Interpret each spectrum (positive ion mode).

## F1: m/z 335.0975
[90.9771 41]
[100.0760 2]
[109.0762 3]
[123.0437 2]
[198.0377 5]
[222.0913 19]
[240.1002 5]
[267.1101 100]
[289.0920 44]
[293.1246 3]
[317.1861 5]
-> Unknown. tR 3.6 min.

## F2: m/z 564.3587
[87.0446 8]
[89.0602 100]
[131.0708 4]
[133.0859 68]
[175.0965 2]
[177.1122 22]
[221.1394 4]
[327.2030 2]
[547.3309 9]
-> [M+NH4]+, C24H50O13, C(COCCOCCOCCOCCOCCOCCOCCOCCOCCO)OCCOCCO, dodecaethylene glycol [level 2]. Class: Organooxygen compounds. tR 3.7 min.
Annotated peaks: 87.0446 = C4H7O2+; 89.0602 = C4H9O2+ (piece *CCOCCO); 131.0708 = C6H11O3+; 133.0859 = C6H13O3+ (piece *CCOCCOCCO); 175.0965 = C8H15O4+; 177.1122 = C8H17O4+ (piece *CCOCCOCCOCCO); 547.3309 = C24H51O13+ loss of NH3

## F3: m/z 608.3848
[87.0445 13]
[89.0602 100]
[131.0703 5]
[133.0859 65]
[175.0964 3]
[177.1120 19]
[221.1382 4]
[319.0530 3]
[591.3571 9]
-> Level 3: C26H54O14 | [M+NH4]+ | HO-PEG13-OH or isomer | OCCOCCOCCOCCOCCOCCOCCOCCOCCOCCOCCOCCOCCO. tR 3.7 min.
Annotated peaks: 87.0445 = C4H7O2+; 89.0602 = C4H9O2+; 133.0859 = C6H13O3+; 177.1120 = C8H17O4+; 221.1382 = C10H21O5+

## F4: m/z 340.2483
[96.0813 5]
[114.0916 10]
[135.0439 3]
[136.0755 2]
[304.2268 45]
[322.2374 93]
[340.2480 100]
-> C19H34NO4+; most likely C19H33NO4 as [M+H]+. No structure assigned. Confidence 0.87. tR 3.7 min.
Annotated peaks: 96.0813 = C6H10N+; 114.0916 = C6H12NO+; 304.2268 = C19H30NO2+ loss of 2 H2O; 322.2374 = C19H32NO3+ loss of H2O; 340.2480 = precursor

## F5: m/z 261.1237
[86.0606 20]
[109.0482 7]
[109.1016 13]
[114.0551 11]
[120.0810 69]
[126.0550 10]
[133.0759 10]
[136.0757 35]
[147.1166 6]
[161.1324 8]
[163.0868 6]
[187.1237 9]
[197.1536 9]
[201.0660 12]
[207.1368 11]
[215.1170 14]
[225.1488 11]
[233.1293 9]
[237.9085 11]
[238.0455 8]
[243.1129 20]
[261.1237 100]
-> The ion is C14H17N2O3+. Likely class: Carboxylic acids and derivatives. Confidence 0.99. tR 3.7 min.
Annotated peaks: 86.0606 = C4H8NO+; 109.1016 = C8H13+; 114.0551 = C5H8NO2+; 120.0810 = C8H10N+; 126.0550 = C6H8NO2+; 133.0759 = C8H9N2+; 136.0757 = C8H10NO+; 147.1166 = C11H15+; 161.1324 = C12H17+ loss of C2N2O3; 163.0868 = C9H11N2O+ loss of C5H6O2; 187.1237 = C12H15N2+ loss of C2H2O3; 201.0660 = C11H9N2O2+ loss of C3H8O; 215.1170 = C13H15N2O+ loss of CH2O2; 233.1293 = C13H17N2O2+ loss of CO; 243.1129 = C14H15N2O2+ loss of H2O; 261.1237 = precursor

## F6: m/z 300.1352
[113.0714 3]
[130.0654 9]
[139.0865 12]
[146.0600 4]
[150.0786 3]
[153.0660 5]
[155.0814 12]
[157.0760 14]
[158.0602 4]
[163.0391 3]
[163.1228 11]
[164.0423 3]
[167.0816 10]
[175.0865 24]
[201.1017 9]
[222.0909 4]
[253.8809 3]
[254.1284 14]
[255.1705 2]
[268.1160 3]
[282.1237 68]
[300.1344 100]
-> Best ion formula, uncertain: C16H18N3O3+. Confidence 0.80. tR 3.7 min.
Annotated peaks: 113.0714 = C5H9N2O+; 130.0654 = C9H8N+; 139.0865 = C7H11N2O+; 146.0600 = C9H8NO+; 153.0660 = C7H9N2O2+; 155.0814 = C7H11N2O2+; 157.0760 = C10H9N2+; 158.0602 = C10H8NO+; 163.0391 = C9H7O3+; 163.1228 = C10H15N2+; 167.0816 = C8H11N2O2+; 175.0865 = C10H11N2O+; 201.1017 = C12H13N2O+ loss of C4H5NO2; 222.0909 = C15H12NO+ loss of CH6N2O2; 254.1284 = C15H16N3O+ loss of CH2O2; 282.1237 = C16H16N3O2+ loss of H2O; 300.1344 = precursor

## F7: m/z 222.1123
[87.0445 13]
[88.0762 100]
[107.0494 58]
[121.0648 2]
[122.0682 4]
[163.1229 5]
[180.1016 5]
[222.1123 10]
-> The ion is C12H16NO3+. Likely class: Benzene and substituted derivatives. Confidence 0.99. tR 3.7 min.
Annotated peaks: 87.0445 = C4H7O2+; 88.0762 = C4H10NO+; 107.0494 = C7H7O+; 180.1016 = C10H14NO2+ loss of C2H2O; 222.1123 = precursor

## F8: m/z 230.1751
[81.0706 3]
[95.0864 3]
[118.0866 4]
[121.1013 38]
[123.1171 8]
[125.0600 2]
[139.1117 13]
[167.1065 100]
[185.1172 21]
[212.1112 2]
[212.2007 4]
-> C12H24NO3+; most likely C12H20O3 as [M+NH4]+. No structure assigned. Confidence 0.98. tR 3.8 min.
Annotated peaks: 121.1013 = C9H13+; 123.1171 = C9H15+; 139.1117 = C9H15O+ loss of C3H9NO2; 167.1065 = C10H15O2+ loss of C2H9NO; 185.1172 = C10H17O3+ loss of C2H7N

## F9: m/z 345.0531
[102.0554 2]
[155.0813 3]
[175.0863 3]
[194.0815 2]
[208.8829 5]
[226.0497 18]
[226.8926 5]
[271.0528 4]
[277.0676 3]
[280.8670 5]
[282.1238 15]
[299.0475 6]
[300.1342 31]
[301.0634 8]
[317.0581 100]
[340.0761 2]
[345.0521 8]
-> Unknown. tR 3.8 min.

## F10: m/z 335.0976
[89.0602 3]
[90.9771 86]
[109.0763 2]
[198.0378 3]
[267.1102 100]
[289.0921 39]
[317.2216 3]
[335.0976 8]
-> No confident match or formula. tR 3.8 min.

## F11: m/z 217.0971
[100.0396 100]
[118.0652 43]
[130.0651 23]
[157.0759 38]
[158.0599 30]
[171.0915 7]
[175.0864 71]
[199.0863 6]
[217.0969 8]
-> The ion is C12H13N2O2+. Likely class: Indoles and derivatives. Confidence 1.00. tR 3.8 min.
Annotated peaks: 100.0396 = C4H6NO2+; 118.0652 = C8H8N+ loss of C4H5NO2; 130.0651 = C9H8N+ loss of C3H5NO2; 157.0759 = C10H9N2+ loss of C2H4O2; 158.0599 = C10H8NO+ loss of C2H5NO; 171.0915 = C11H11N2+ loss of CH2O2; 175.0864 = C10H11N2O+ loss of C2H2O; 199.0863 = C12H11N2O+ loss of H2O; 217.0969 = precursor

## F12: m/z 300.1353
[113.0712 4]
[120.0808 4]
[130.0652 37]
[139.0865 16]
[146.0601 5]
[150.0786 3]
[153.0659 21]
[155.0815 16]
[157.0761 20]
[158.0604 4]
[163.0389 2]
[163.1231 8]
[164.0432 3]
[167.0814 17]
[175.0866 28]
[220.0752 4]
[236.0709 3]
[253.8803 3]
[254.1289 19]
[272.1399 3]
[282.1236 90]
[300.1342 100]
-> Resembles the [M+H]+ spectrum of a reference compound (CC(C)CC1NC(=O)C2CC3(O)c4ccccc4NC3N2C1=O, m/z 316.1656); the precursor differs by -CH4. That gives C16H17N3O3 ([M+H]+). The link is tentative. tR 3.8 min.
Annotated peaks: 120.0808 = C8H10N+; 130.0652 = C9H8N+; 139.0865 = C7H11N2O+; 146.0601 = C9H8NO+; 155.0815 = C7H11N2O2+; 157.0761 = C10H9N2+; 158.0604 = C10H8NO+; 167.0814 = C8H11N2O2+; 175.0866 = C10H11N2O+; 254.1289 = C15H16N3O+ loss of CH2O2; 272.1399 = C15H18N3O2+ loss of CO; 282.1236 = C16H16N3O2+ loss of H2O; 300.1342 = precursor

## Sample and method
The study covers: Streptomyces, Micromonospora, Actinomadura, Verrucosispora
Acquired on: Q Exactive
This injection: medium: medium A1; strain: PTE-040; time: 7 days; method: Q Exactive, C18, positive mode; extract: ethyl acetate; material: bacterial culture crude extract
Project: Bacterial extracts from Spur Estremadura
